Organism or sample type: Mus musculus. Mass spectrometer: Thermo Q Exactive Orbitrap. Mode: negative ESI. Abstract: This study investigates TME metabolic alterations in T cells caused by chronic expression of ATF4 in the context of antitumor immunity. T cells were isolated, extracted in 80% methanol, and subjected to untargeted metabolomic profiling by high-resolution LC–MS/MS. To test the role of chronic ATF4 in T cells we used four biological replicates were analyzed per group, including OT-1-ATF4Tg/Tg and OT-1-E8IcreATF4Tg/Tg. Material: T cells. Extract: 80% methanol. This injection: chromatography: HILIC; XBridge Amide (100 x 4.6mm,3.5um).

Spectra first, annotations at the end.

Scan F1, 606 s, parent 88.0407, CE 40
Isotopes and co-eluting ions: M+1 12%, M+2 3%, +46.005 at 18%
m/z 88.0406 intensiteit 100 <C3H6NO2- precursor>, m/z 71.0139 intensiteit 13 <C3H3O2- (loss of NH3)>, m/z 59.0136 intensiteit 5 <C2H3O2- (loss of CH3N)>, m/z 53.8989 intensiteit 1
Scan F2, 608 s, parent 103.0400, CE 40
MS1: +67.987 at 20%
m/z 57.0344 intensiteit 100 <C3H5O- (loss of CH2O2)>, m/z 103.0400 intensiteit 77 <C4H7O3- precursor>, m/z 59.0137 intensiteit 74 <C2H3O2- (loss of C2H4O)>, m/z 85.0298 intensiteit 46 <C4H5O2- (loss of H2O)>, m/z 73.0295 intensiteit 26 <C3H5O2- (loss of CH2O)>, m/z 101.0243 intensiteit 19, m/z 72.0091 intensiteit 9, m/z 74.0248 intensiteit 8, m/z 59.0501 intensiteit 4 <C3H7O- (loss of CO2)>, m/z 91.9371 intensiteit 2
Scan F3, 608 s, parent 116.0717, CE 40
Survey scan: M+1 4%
m/z 59.0137 intensiteit 100 <C2H3O2- (loss of C3H7N)>, m/z 74.0248 intensiteit 19 <C2H4NO2- (loss of C3H6)>, m/z 72.0092 intensiteit 15 <C2H2NO2- (loss of C3H8)>
Scan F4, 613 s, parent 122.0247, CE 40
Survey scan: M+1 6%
m/z 78.0351 intensiteit 100 <C5H4N- (loss of CO2)>, m/z 122.0247 intensiteit 31 <C6H4NO2- precursor>, m/z 94.0299 intensiteit 3, m/z 93.0343 intensiteit 3
Scan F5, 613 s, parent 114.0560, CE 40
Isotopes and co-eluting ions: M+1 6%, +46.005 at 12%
m/z 114.0560 intensiteit 100 <C5H8NO2- precursor>, m/z 71.0139 intensiteit 16 <C3H3O2- (loss of C2H5N)>, m/z 71.0502 intensiteit 4 <C4H7O- (loss of HNCO)>, m/z 86.0245 intensiteit 3 <C3H4NO2- (loss of C2H4)>, m/z 73.0408 intensiteit 2, m/z 70.0299 intensiteit 2 <C3H4NO- (loss of C2H4O)>
Scan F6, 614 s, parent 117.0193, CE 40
m/z 73.0296 intensiteit 100 <C3H5O2- (loss of CO2)>, m/z 117.0195 intensiteit 29 <C4H5O4- precursor>, m/z 59.0138 intensiteit 16 <C2H3O2- (loss of C2H2O2)>, m/z 71.0505 intensiteit 14, m/z 74.0248 intensiteit 14, m/z 99.0086 intensiteit 9 <C4H3O3- (loss of H2O)>, m/z 75.0090 intensiteit 8 <C2H3O3- (loss of C2H2O)>, m/z 72.0093 intensiteit 7, m/z 88.0404 intensiteit 2
Scan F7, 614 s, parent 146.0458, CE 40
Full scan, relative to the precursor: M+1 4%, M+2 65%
m/z 102.0560 intensiteit 100 <C4H8NO2- (loss of CO2)>, m/z 128.0354 intensiteit 42 <C5H6NO3- (loss of H2O)>, m/z 146.0458 intensiteit 28 <C5H8NO4- precursor>, m/z 74.0246 intensiteit 3, m/z 61.0062 intensiteit 2, m/z 50.8953 intensiteit 2
Scan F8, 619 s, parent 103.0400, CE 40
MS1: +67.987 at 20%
m/z 57.0344 intensiteit 100 <C3H5O- (loss of CH2O2)>, m/z 103.0400 intensiteit 76 <C4H7O3- precursor>, m/z 59.0137 intensiteit 66 <C2H3O2- (loss of C2H4O)>, m/z 85.0298 intensiteit 45 <C4H5O2- (loss of H2O)>, m/z 101.0244 intensiteit 26, m/z 73.0296 intensiteit 23 <C3H5O2- (loss of CH2O)>, m/z 74.0249 intensiteit 11, m/z 72.0091 intensiteit 6
Scan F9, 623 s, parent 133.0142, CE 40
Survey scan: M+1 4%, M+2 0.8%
m/z 115.0037 intensiteit 100 <C4H3O4- (loss of H2O)>, m/z 133.0144 intensiteit 35 <C4H5O5- precursor>, m/z 71.0140 intensiteit 30 <C3H3O2- (loss of CH2O3)>, m/z 72.9933 intensiteit 7 <C2HO3- (loss of C2H4O2)>, m/z 89.0247 intensiteit 6 <C3H5O3- (loss of CO2)>, m/z 103.8893 intensiteit 3
Scan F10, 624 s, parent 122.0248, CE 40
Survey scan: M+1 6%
m/z 78.0351 intensiteit 100 <C5H4N- (loss of CO2)>, m/z 122.0248 intensiteit 27 <C6H4NO2- precursor>, m/z 86.0169 intensiteit 3, m/z 117.8749 intensiteit 2
Scan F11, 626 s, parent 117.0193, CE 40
m/z 73.0296 intensiteit 100 <C3H5O2- (loss of CO2)>, m/z 117.0195 intensiteit 26 <C4H5O4- precursor>, m/z 59.0136 intensiteit 19 <C2H3O2- (loss of C2H2O2)>, m/z 71.0503 intensiteit 16, m/z 74.0249 intensiteit 13, m/z 75.0089 intensiteit 12 <C2H3O3- (loss of C2H2O)>, m/z 99.0086 intensiteit 9 <C4H3O3- (loss of H2O)>, m/z 72.0092 intensiteit 7, m/z 106.0599 intensiteit 3, m/z 63.9259 intensiteit 3
Scan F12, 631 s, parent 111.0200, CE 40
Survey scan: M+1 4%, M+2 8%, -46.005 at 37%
m/z 111.0200 intensiteit 100 <C4H3N2O2- precursor>, m/z 67.0302 intensiteit 10 <C3H3N2- (loss of CO2)>, m/z 60.8963 intensiteit 3, m/z 73.0284 intensiteit 2

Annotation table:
F1 (88.0407): Composition C3H6NO2-; not identified further.
F2 (103.0400): Composition C4H7O3-; not identified further.
F3 (116.0717): Composition C5H10NO2-; not identified further. Class: Carboxylic acids and derivatives.
F4 (122.0247): Ion C6H4NO2-, likely [M-H]- of C6H5NO2; structure open. Class: Pyridines and derivatives.
Candidates for C6H5NO2 [M-H]-, with the chance of each: nicotinic acid, O=C(O)c1cccnc1 (0.18); Isonicotinic acid, O=C(O)c1ccncc1 (0.06); 3,4-didehydro-1,2-dihydropyridine-6-carboxylic acid, O=C(O)C1=CC#CCN1 (0.04); not listed (0.72)
F5 (114.0560): Ion C5H8NO2-, likely [M-H]- of C5H9NO2; structure open.
Candidates for C5H9NO2 [M-H]-, with the chance of each: 3-aminocyclobutane-1-carboxylic acid, NC1CC(C(=O)O)C1 (0.09); 4-methylazetidine-2-carboxylic acid, CC1CC(C(=O)O)N1 (0.05); 1-methylazetidine-2-carboxylic acid, CN1CCC1C(=O)O (0.04); 2-aminocyclobutane-1-carboxylic acid, NC1CCC1C(=O)O (0.04); not listed (0.78)
F6 (117.0193): Composition C4H5O4-; not identified further.
F7 (146.0458): Composition C5H8NO4-; not identified further. Class: Carboxylic acids and derivatives.
F8 (103.0400): Composition C4H7O3-; not identified further.
F9 (133.0142): Composition C4H5O5-; not identified further. Class: Hydroxy acids and derivatives.
F10 (122.0248): Ion C6H4NO2-, likely [M-H]- of C6H5NO2; structure open.
Candidates for C6H5NO2 [M-H]-, with the chance of each: nicotinic acid, O=C(O)c1cccnc1 (0.41); Isonicotinic acid, O=C(O)c1ccncc1 (0.10); 5-cyanopenta-2,4-dienoic acid, N#CC=CC=CC(=O)O (0.03); not listed (0.46)
F11 (117.0193): Composition C4H5O4-; not identified further.
F12 (111.0200): Composition C4H3N2O2-; not identified further.
